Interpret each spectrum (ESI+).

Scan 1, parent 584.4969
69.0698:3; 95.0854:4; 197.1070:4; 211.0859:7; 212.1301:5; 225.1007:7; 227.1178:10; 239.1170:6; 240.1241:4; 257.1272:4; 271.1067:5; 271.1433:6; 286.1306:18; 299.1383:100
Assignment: Not annotated. Observed at 9.0 min.

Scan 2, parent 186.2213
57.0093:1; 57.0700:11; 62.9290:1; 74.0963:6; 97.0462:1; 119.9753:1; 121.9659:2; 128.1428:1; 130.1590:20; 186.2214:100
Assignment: The ion is C12H28N+. Class: Organonitrogen compounds. Confidence 1.00. Observed at 9.1 min.

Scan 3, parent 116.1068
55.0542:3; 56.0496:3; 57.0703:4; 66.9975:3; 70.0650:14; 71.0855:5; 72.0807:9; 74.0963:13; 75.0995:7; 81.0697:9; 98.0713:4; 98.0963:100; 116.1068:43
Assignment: The ion is C6H14NO+. Class: Organooxygen compounds. Confidence 1.00. Observed at 9.3 min.

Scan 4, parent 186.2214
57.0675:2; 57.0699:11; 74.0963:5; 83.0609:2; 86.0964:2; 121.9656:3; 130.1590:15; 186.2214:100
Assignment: The ion is C12H28N+. Class: Organonitrogen compounds. Confidence 1.00. Observed at 9.8 min.

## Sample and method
Organism or sample type: Mus musculus
Instrument: Q Exactive
Run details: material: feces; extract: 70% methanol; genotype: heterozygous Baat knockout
Study: BAAT knockout mouse metabolome
Repository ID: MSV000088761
